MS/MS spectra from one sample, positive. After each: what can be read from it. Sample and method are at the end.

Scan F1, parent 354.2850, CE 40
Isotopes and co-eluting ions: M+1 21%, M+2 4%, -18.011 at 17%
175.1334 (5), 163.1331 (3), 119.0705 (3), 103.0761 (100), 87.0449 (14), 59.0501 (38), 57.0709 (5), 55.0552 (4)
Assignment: C17H40NO6+; most likely C17H36O6 as [M+NH4]+. No structure assigned. Eluted at 0.6 min.
Chance of each structure for C17H36O6 [M+NH4]+: CCCCOCCOCCOCOCCOCCOCCCC 0.38; something else 0.62
Peak assignments: 57.0709 C4H9+; 59.0501 C3H7O+; 87.0449 C4H7O2+; 103.0761 C5H11O2+; 175.1334 C9H19O3+

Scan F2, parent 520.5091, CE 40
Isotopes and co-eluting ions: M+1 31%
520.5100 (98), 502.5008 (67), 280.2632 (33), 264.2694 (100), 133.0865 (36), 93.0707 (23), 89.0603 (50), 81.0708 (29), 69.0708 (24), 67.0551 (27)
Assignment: Fragments are those of a ceramide. Mass fits Cer 18:1;O2/16:0, C34H67NO3, as [M+H-H2O]+. Eluted at 0.4 min.
Peak assignments: 67.0551 C5H7+; 69.0708 C5H9+; 81.0708 C6H9+; 93.0707 C7H9+; 264.2694 C18H34N+; 502.5008 C34H64NO+ (H2O lost); 520.5100 C34H66NO2+ precursor

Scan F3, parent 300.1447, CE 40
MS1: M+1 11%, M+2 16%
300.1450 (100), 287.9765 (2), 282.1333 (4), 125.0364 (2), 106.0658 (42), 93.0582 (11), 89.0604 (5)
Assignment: Formula C14H21NO6 ([M+H]+), rings plus double bonds: 5. No structure assigned. Eluted at 0.3 min.
Peak assignments: 89.0604 C4H9O2+; 93.0582 C6H7N+•; 106.0658 C7H8N+; 300.1450 C14H22NO6+ precursor

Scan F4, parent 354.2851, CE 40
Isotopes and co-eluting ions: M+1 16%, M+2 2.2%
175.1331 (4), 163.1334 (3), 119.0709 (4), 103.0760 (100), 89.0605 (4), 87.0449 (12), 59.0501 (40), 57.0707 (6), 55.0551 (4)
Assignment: C17H40NO6+; most likely C17H36O6 as [M+NH4]+. No structure assigned. Eluted at 0.7 min.
Chance of each structure for C17H36O6 [M+NH4]+: CCCCOCCOCCOCOCCOCCOCCCC 0.38; something else 0.62
Peak assignments: 57.0707 C4H9+; 59.0501 C3H7O+; 87.0449 C4H7O2+; 103.0760 C5H11O2+

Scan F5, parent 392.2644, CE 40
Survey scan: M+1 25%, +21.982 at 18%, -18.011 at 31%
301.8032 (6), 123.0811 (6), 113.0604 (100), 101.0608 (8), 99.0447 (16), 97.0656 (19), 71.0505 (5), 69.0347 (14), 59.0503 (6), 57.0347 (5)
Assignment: Ion formula C19H38NO7+; adduct and structure open. Eluted at 0.6 min.
Chance of each structure for C19H34O7 [M+NH4]+: C=C(C)C(=O)OCCOCCOCCOCCOC(=O)CCCCCC 0.07; C#CCOCCOCCOCCOCCOCCCC(=O)OC(C)(C)C 0.04; something else 0.89
Peak assignments: 57.0347 C3H5O+; 59.0503 C3H7O+; 69.0347 C4H5O+; 71.0505 C4H7O+; 97.0656 C6H9O+; 99.0447 C5H7O2+; 101.0608 C5H9O2+; 113.0604 C6H9O2+; 123.0811 C8H11O+

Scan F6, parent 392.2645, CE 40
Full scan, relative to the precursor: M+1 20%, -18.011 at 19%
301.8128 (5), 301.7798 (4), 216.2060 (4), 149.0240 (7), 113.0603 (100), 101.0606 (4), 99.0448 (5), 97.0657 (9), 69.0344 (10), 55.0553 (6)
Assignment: Ion formula C19H38NO7+; adduct and structure open. Eluted at 0.6 min.
Peak assignments: 55.0553 C4H7+; 69.0344 C4H5O+; 97.0657 C6H9O+; 99.0448 C5H7O2+; 101.0606 C5H9O2+; 113.0603 C6H9O2+; 149.0240 C8H5O3+

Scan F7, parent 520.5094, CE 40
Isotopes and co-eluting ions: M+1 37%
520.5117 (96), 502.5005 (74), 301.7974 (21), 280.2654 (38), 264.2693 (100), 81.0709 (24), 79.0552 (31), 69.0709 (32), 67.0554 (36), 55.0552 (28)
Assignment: Cer 18:1;O2/16:0, C34H67NO3, [M+H-H2O]+; ceramide by its class-specific fragments. Double-bond positions are not determined. Eluted at 0.4 min.
Peak assignments: 55.0552 C4H7+; 67.0554 C5H7+; 69.0709 C5H9+; 79.0552 C6H7+; 81.0709 C6H9+; 280.2654 C18H34NO+; 502.5005 C34H64NO+ (H2O lost); 520.5117 C34H66NO2+ precursor

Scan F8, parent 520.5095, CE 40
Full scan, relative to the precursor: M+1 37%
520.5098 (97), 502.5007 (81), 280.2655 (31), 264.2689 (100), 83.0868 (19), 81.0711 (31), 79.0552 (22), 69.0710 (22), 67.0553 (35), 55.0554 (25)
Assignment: Lipid: Cer 18:1;O2/16:0 (C34H67NO3, [M+H-H2O]+). Eluted at 0.1 min.
Peak assignments: 55.0554 C4H7+; 67.0553 C5H7+; 69.0710 C5H9+; 79.0552 C6H7+; 81.0711 C6H9+; 83.0868 C6H11+; 280.2655 C18H34NO+; 502.5007 C34H64NO+ (H2O lost); 520.5098 C34H66NO2+ precursor

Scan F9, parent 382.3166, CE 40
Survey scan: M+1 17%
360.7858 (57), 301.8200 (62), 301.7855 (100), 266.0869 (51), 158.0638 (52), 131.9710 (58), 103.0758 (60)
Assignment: Unassigned. Eluted at 0.1 min.

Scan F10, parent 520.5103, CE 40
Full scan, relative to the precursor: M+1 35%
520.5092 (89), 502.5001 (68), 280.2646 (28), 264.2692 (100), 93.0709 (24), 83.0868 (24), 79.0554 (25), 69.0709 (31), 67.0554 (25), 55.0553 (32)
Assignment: Cer 18:1;O2/16:0, C34H67NO3, [M+H-H2O]+; ceramide by its class-specific fragments. Eluted at 0.0 min.
Peak assignments: 55.0553 C4H7+; 67.0554 C5H7+; 69.0709 C5H9+; 79.0554 C6H7+; 83.0868 C6H11+; 93.0709 C7H9+; 280.2646 C18H34NO+; 502.5001 C34H64NO+ (H2O lost); 520.5092 C34H66NO2+ precursor

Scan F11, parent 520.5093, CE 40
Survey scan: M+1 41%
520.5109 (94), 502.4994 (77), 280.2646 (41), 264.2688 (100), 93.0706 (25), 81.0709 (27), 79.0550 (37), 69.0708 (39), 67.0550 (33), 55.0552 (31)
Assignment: Fragments are those of a ceramide. Mass fits Cer 18:1;O2/16:0, C34H67NO3, as [M+H-H2O]+. Double-bond positions are not determined. Eluted at 0.2 min.
Peak assignments: 55.0552 C4H7+; 67.0550 C5H7+; 69.0708 C5H9+; 79.0550 C6H7+; 81.0709 C6H9+; 93.0706 C7H9+; 280.2646 C18H34NO+; 520.5109 C34H66NO2+ precursor

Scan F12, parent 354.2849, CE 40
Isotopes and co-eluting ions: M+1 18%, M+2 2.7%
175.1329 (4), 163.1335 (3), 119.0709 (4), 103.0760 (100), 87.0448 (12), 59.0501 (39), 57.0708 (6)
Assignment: C17H40NO6+; most likely C17H36O6 as [M+NH4]+. No structure assigned. Eluted at 0.3 min.
Chance of each structure for C17H36O6 [M+NH4]+: CCCCOCCOCCOCOCCOCCOCCCC 0.38; something else 0.62
Peak assignments: 57.0708 C4H9+; 59.0501 C3H7O+; 87.0448 C4H7O2+; 103.0760 C5H11O2+; 119.0709 C5H11O3+

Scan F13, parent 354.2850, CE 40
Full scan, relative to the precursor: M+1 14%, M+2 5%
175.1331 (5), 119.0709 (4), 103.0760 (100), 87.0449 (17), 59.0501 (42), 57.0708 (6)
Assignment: C17H40NO6+; most likely C17H36O6 as [M+NH4]+. No structure assigned. Eluted at 0.6 min.
Chance of each structure for C17H36O6 [M+NH4]+: CCCCOCCOCCOCOCCOCCOCCCC 0.38; something else 0.62
Peak assignments: 57.0708 C4H9+; 59.0501 C3H7O+; 87.0449 C4H7O2+; 103.0760 C5H11O2+; 175.1331 C9H19O3+

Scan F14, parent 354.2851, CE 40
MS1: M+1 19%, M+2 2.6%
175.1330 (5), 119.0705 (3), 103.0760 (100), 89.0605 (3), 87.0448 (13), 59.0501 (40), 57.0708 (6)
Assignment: C17H40NO6+; most likely C17H36O6 as [M+NH4]+. No structure assigned. Eluted at 0.3 min.
Chance of each structure for C17H36O6 [M+NH4]+: CCCCOCCOCCOCOCCOCCOCCCC 0.38; something else 0.62
Peak assignments: 57.0708 C4H9+; 59.0501 C3H7O+; 87.0448 C4H7O2+; 103.0760 C5H11O2+

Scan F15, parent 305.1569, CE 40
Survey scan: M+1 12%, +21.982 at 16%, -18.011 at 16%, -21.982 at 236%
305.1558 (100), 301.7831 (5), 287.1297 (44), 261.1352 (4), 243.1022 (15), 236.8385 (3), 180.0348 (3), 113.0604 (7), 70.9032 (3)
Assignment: Not annotated. Eluted at 0.4 min.

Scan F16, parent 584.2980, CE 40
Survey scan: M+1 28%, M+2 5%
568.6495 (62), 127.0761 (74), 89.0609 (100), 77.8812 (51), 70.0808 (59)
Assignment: Unknown. Eluted at 1.0 min.

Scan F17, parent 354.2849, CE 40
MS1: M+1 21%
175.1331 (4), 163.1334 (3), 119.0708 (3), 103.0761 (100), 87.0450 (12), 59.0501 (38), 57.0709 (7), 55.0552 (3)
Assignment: C17H40NO6+; most likely C17H36O6 as [M+NH4]+. No structure assigned. Eluted at 0.8 min.
Chance of each structure for C17H36O6 [M+NH4]+: CCCCOCCOCCOCOCCOCCOCCCC 0.38; something else 0.62
Peak assignments: 57.0709 C4H9+; 59.0501 C3H7O+; 87.0450 C4H7O2+; 103.0761 C5H11O2+

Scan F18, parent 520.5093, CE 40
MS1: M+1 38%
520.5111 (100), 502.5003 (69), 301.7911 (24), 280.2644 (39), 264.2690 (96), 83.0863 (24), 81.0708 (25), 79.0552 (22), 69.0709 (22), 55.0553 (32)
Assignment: Fragments are those of a ceramide. Mass fits Cer 18:1;O2/16:0, C34H67NO3, as [M+H-H2O]+. Eluted at 0.9 min.
Peak assignments: 55.0553 C4H7+; 69.0709 C5H9+; 79.0552 C6H7+; 81.0708 C6H9+; 83.0863 C6H11+; 280.2644 C18H34NO+; 502.5003 C34H64NO+ (H2O lost); 520.5111 C34H66NO2+ precursor

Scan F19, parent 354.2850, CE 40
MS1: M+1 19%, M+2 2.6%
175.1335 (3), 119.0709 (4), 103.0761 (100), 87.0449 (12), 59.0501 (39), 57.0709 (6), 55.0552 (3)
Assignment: C17H40NO6+; most likely C17H36O6 as [M+NH4]+. No structure assigned. Eluted at 0.8 min.
Chance of each structure for C17H36O6 [M+NH4]+: CCCCOCCOCCOCOCCOCCOCCCC 0.38; something else 0.62
Peak assignments: 57.0709 C4H9+; 59.0501 C3H7O+; 87.0449 C4H7O2+; 103.0761 C5H11O2+

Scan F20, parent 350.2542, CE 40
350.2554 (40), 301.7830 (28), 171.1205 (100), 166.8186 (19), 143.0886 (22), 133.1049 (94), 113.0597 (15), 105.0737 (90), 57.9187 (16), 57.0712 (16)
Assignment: No confident match or formula. Eluted at 0.8 min.

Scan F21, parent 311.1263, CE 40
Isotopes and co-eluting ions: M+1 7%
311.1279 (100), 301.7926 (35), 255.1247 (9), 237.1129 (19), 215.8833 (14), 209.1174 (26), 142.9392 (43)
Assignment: Unknown. Eluted at 0.7 min.

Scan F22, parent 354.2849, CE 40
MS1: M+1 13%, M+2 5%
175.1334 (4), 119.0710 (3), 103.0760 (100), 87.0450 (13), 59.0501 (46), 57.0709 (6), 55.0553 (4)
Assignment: C17H40NO6+; most likely C17H36O6 as [M+NH4]+. No structure assigned. Eluted at 0.5 min.
Chance of each structure for C17H36O6 [M+NH4]+: CCCCOCCOCCOCOCCOCCOCCCC 0.38; something else 0.62
Peak assignments: 57.0709 C4H9+; 59.0501 C3H7O+; 87.0450 C4H7O2+; 103.0760 C5H11O2+; 175.1334 C9H19O3+

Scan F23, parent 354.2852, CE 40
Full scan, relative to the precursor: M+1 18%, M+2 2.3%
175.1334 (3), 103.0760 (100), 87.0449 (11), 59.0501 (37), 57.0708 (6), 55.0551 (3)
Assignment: C17H40NO6+; most likely C17H36O6 as [M+NH4]+. No structure assigned. Eluted at 0.1 min.
Chance of each structure for C17H36O6 [M+NH4]+: CCCCOCCOCCOCOCCOCCOCCCC 0.38; something else 0.62
Peak assignments: 57.0708 C4H9+; 59.0501 C3H7O+; 87.0449 C4H7O2+; 103.0760 C5H11O2+

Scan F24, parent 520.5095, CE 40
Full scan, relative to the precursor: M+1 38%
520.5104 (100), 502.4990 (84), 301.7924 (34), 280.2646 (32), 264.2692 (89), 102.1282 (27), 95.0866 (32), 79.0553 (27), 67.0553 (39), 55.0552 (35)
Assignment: Level 3: Cer 18:1;O2/16:0 | C34H67NO3 | [M+H-H2O]+. Eluted at 0.6 min.
Peak assignments: 55.0552 C4H7+; 67.0553 C5H7+; 79.0553 C6H7+; 95.0866 C7H11+; 102.1282 C6H16N+; 280.2646 C18H34NO+; 520.5104 C34H66NO2+ precursor

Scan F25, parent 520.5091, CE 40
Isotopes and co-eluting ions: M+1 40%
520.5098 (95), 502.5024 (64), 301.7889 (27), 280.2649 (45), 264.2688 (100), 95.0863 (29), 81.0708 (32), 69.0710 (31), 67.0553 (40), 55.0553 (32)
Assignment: ceramide; Cer 18:1;O2/16:0; C34H67NO3; [M+H-H2O]+. Double-bond positions are not determined. Eluted at 0.7 min.
Peak assignments: 55.0553 C4H7+; 67.0553 C5H7+; 69.0710 C5H9+; 81.0708 C6H9+; 95.0863 C7H11+; 280.2649 C18H34NO+; 502.5024 C34H64NO+ (H2O lost); 520.5098 C34H66NO2+ precursor

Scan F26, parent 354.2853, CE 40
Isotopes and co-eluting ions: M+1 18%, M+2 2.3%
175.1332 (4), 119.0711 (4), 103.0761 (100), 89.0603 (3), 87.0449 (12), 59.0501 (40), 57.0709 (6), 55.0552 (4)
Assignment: C17H40NO6+; most likely C17H36O6 as [M+NH4]+. No structure assigned. Eluted at 0.1 min.
Chance of each structure for C17H36O6 [M+NH4]+: CCCCOCCOCCOCOCCOCCOCCCC 0.38; something else 0.62
Peak assignments: 57.0709 C4H9+; 59.0501 C3H7O+; 87.0449 C4H7O2+; 103.0761 C5H11O2+; 175.1332 C9H19O3+

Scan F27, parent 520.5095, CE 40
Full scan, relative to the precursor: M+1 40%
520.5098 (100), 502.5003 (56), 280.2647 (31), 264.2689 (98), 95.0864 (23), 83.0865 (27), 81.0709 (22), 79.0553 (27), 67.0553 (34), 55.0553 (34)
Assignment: Fragments are those of a ceramide. Mass fits Cer 18:1;O2/16:0, C34H67NO3, as [M+H-H2O]+. Eluted at 0.9 min.
Peak assignments: 55.0553 C4H7+; 67.0553 C5H7+; 79.0553 C6H7+; 81.0709 C6H9+; 83.0865 C6H11+; 95.0864 C7H11+; 280.2647 C18H34NO+; 502.5003 C34H64NO+ (H2O lost); 520.5098 C34H66NO2+ precursor

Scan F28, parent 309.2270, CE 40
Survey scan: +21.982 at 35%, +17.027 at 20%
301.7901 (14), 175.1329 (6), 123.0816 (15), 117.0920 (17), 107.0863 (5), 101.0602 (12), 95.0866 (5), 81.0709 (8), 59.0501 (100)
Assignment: C15H33O6+; most likely C15H32O6 as [M+H]+. No structure assigned. Eluted at 0.6 min.
Chance of each structure for C15H32O6 [M+H]+: PPG (5), CC(O)COC(C)COC(C)COC(C)COC(C)CO 0.30; something else 0.70
Peak assignments: 59.0501 C3H7O+; 81.0709 C6H9+; 95.0866 C7H11+; 101.0602 C5H9O2+; 107.0863 C8H11+; 117.0920 C6H13O2+; 123.0816 C8H11O+

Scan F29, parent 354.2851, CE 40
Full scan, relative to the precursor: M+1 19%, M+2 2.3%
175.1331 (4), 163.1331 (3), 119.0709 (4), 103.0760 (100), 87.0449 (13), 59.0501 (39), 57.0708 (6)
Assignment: C17H40NO6+; most likely C17H36O6 as [M+NH4]+. No structure assigned. Eluted at 0.2 min.
Chance of each structure for C17H36O6 [M+NH4]+: CCCCOCCOCCOCOCCOCCOCCCC 0.38; something else 0.62
Peak assignments: 57.0708 C4H9+; 59.0501 C3H7O+; 87.0449 C4H7O2+; 103.0760 C5H11O2+; 175.1331 C9H19O3+

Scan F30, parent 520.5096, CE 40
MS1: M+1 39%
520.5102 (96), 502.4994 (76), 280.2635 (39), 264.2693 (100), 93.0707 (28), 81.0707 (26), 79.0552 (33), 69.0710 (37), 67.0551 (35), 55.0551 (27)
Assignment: ceramide; Cer 18:1;O2/16:0; C34H67NO3; [M+H-H2O]+. Eluted at 0.1 min.
Peak assignments: 55.0551 C4H7+; 67.0551 C5H7+; 69.0710 C5H9+; 79.0552 C6H7+; 81.0707 C6H9+; 93.0707 C7H9+; 520.5102 C34H66NO2+ precursor

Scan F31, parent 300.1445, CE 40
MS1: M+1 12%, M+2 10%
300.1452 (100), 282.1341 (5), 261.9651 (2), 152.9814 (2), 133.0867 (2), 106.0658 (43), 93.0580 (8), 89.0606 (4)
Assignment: Formula only (level 4): C14H21NO6, [M+H]+. Eluted at 0.8 min.
Peak assignments: 89.0606 C4H9O2+; 93.0580 C6H7N+•; 106.0658 C7H8N+; 133.0867 C6H13O3+; 300.1452 C14H22NO6+ precursor

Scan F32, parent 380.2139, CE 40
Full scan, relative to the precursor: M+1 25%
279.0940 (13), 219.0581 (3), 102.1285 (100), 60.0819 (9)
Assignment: No confident match or formula. Eluted at 0.6 min.

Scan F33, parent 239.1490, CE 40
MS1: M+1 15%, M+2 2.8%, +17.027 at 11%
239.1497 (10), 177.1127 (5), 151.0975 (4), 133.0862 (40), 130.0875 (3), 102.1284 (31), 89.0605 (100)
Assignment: Ion formula C10H23O6+; adduct and structure open. May be an in-source fragment. Eluted at 0.4 min.
Peak assignments: 89.0605 C4H9O2+; 133.0862 C6H13O3+; 151.0975 C6H15O4+ (C4H8O2 lost); 177.1127 C8H17O4+ (C2H6O2 lost); 239.1497 C10H23O6+ precursor

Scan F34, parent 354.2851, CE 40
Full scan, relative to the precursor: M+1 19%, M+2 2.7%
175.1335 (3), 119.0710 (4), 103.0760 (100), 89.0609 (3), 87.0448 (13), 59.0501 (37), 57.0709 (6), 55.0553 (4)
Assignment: C17H40NO6+; most likely C17H36O6 as [M+NH4]+. No structure assigned. Eluted at 0.9 min.
Chance of each structure for C17H36O6 [M+NH4]+: CCCCOCCOCCOCOCCOCCOCCCC 0.38; something else 0.62
Peak assignments: 57.0709 C4H9+; 59.0501 C3H7O+; 87.0448 C4H7O2+; 103.0760 C5H11O2+; 119.0710 C5H11O3+

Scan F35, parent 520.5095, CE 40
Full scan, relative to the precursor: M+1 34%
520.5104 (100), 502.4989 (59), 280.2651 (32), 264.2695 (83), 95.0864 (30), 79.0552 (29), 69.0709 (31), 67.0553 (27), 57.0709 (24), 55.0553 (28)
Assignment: Cer 18:1;O2/16:0, C34H67NO3, [M+H-H2O]+; ceramide by its class-specific fragments. Eluted at 0.8 min.
Peak assignments: 55.0553 C4H7+; 57.0709 C4H9+; 67.0553 C5H7+; 69.0709 C5H9+; 79.0552 C6H7+; 95.0864 C7H11+; 264.2695 C18H34N+; 280.2651 C18H34NO+; 520.5104 C34H66NO2+ precursor

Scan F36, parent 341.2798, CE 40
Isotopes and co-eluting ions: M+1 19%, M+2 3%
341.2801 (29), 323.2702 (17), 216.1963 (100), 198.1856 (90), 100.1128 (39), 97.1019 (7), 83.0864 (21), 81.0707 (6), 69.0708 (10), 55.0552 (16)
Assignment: Ion formula C19H37N2O3+; adduct and structure open. Eluted at 0.7 min.
Peak assignments: 55.0552 C4H7+; 69.0708 C5H9+; 81.0707 C6H9+; 83.0864 C6H11+; 97.1019 C7H13+; 100.1128 C6H14N+; 198.1856 C12H24NO+; 216.1963 C12H26NO2+; 341.2801 C19H37N2O3+ precursor

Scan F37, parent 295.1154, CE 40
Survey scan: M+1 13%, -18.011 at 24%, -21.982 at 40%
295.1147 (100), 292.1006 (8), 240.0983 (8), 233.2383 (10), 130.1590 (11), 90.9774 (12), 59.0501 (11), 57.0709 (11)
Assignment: No annotation. Eluted at 0.4 min.

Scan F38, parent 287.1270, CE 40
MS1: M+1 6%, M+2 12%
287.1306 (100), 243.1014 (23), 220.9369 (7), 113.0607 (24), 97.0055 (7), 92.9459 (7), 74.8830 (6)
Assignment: No confident match or formula. Eluted at 0.4 min.

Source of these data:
Instrument: Thermo Q Exactive HF hybrid Orbitrap
Run type: blank
Data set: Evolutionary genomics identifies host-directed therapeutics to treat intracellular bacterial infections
